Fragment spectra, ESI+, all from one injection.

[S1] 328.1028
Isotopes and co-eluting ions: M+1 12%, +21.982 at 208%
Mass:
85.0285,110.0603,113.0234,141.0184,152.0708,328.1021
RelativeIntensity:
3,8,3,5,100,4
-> Level 2: Acetaminophen glucuronide | C14H17NO8 | [M+H]+ | CC(=O)Nc1ccc(OC2OC(C(=O)O)C(O)C(O)C2O)cc1 A positional isomer or stereoisomer could give the same spectrum. tR 3.2 min. Collision energy 32.

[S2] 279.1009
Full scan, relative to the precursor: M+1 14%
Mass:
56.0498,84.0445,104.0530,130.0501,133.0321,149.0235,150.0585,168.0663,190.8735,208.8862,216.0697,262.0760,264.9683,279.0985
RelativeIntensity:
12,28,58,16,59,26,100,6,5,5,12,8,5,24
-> Neutral formula C10H18N2O5S ([M+H]+); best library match gamma-Glutamylmethionine, SMILES CSCCC(N=C(O)CCC(N)C(=O)O)C(=O)O. tR 3.3 min. Collision energy 32.

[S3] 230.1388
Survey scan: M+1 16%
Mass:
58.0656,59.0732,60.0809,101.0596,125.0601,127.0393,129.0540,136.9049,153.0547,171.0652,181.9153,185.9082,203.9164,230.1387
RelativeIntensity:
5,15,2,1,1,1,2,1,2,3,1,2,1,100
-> The ion is C11H20NO4+. tR 3.3 min. Collision energy 32.

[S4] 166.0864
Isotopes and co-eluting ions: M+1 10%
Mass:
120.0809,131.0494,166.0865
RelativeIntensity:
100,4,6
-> [M+H]+, C9H11NO2, NC(Cc1ccccc1)C(=O)O, Phenylalanine [level 2]. tR 3.4 min. Collision energy 32.

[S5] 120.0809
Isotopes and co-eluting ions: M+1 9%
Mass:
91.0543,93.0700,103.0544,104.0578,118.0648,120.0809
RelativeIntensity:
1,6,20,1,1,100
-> The ion is C8H10N+. May be an in-source fragment. tR 3.4 min. Collision energy 32.

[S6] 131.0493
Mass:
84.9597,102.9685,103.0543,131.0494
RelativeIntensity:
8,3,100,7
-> The ion is C9H7O+. tR 3.4 min. Collision energy 32.

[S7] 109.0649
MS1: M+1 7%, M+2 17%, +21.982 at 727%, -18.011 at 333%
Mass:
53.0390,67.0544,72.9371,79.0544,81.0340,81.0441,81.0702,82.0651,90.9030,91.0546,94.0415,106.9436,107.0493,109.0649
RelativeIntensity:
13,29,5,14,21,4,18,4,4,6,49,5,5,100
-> Ion C7H9O+, likely [M+H]+ of C7H8O; structure open. tR 3.4 min. Collision energy 32.

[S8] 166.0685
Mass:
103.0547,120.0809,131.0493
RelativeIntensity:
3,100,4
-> The ion is C9H12NS+. tR 3.4 min. Collision energy 32.

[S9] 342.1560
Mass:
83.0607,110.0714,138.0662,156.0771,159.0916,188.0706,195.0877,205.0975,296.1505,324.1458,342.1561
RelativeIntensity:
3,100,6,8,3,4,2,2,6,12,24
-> [M+H]+ of His Trp from METLIN (C17H19N5O3); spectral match. NC(Cc1c[nH]cn1)C(=O)NC(Cc1c[nH]c2ccccc12)C(=O)O. tR 3.4 min. Collision energy 32.

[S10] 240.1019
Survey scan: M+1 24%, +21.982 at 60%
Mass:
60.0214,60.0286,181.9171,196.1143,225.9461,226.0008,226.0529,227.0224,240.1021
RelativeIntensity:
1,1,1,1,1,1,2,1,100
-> Unknown. tR 3.5 min. Collision energy 32.

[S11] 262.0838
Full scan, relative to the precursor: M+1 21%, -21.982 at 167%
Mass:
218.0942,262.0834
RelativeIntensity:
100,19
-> Unknown. tR 3.5 min. Collision energy 32.

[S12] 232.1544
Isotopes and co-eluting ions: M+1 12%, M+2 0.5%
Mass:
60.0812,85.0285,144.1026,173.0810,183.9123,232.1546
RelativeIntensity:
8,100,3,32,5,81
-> Lipid CAR 4:0 (C11H22NO4, [M]+), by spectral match. Branching and the place of the chain on the backbone are not determined. tR 3.7 min. Collision energy 32.

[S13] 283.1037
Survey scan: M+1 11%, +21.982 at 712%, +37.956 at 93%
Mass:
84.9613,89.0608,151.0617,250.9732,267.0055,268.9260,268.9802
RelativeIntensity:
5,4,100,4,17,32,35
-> Ion C11H15N4O5+, likely [M+H]+ of C11H14N4O5; structure open. This ion alone may not settle the call. tR 3.7 min. Collision energy 32.

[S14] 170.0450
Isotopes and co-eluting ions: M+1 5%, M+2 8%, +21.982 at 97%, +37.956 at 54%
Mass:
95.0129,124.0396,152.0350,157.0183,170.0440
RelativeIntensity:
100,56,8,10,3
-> N-(2-furoyl)glycine, O=C(O)CNC(=O)c1ccco1; C7H7NO4, [M+H]+. No standard was run. tR 3.7 min. Collision energy 32.
Candidates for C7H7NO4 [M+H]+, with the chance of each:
  N-(2-furoyl)glycine, O=C(O)CNC(=O)c1ccco1 95%
  not listed 5%

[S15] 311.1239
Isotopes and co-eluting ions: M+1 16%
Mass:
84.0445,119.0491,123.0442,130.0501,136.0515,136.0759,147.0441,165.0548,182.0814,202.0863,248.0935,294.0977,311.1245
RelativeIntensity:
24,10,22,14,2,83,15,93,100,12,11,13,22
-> Level 2: Glutamyltyrosine | C14H18N2O6 | [M+H]+ | NC(CCC(O)=NC(Cc1ccc(O)cc1)C(=O)O)C(=O)O. tR 3.8 min. Collision energy 32.

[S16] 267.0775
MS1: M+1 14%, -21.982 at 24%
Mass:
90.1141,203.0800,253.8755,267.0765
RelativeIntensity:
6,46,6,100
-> Ion C10H16N2NaO3S+, likely [M+Na]+ of C10H16N2O3S; structure open. This ion alone may not settle the call. tR 3.8 min. Collision energy 32.

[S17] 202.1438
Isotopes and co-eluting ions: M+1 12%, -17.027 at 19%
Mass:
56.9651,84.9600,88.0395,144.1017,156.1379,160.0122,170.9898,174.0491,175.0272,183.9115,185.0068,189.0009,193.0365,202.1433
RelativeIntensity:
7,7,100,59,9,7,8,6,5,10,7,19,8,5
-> The ion is C10H20NO3+. tR 3.9 min. Collision energy 32.

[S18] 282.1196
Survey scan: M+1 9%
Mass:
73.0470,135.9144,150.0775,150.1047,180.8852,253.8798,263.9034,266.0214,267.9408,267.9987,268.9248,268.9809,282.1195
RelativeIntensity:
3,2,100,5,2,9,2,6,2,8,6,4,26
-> The ion is C11H16N5O4+. tR 3.9 min. Collision energy 32.

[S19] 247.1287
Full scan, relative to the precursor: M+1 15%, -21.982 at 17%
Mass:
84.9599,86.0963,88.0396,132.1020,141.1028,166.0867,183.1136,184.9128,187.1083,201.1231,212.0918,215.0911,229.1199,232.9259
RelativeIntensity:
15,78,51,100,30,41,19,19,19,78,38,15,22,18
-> Formula C10H18N2O5, ion [M+H]+. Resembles aspartylleucine (CC(C)CC(NC(=O)C(N)CC(=O)O)C(=O)O) but not peak for peak; possibly an isomer. tR 3.9 min. Collision energy 32.

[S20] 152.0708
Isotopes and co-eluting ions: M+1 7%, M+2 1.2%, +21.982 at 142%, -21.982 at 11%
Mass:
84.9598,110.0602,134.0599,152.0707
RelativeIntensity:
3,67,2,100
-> The ion is C8H10NO2+. tR 4.0 min. Collision energy 32.

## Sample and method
Organism or sample type: Homo sapiens
Instrument: Thermo Q Exactive HF-X Orbitrap
Sample: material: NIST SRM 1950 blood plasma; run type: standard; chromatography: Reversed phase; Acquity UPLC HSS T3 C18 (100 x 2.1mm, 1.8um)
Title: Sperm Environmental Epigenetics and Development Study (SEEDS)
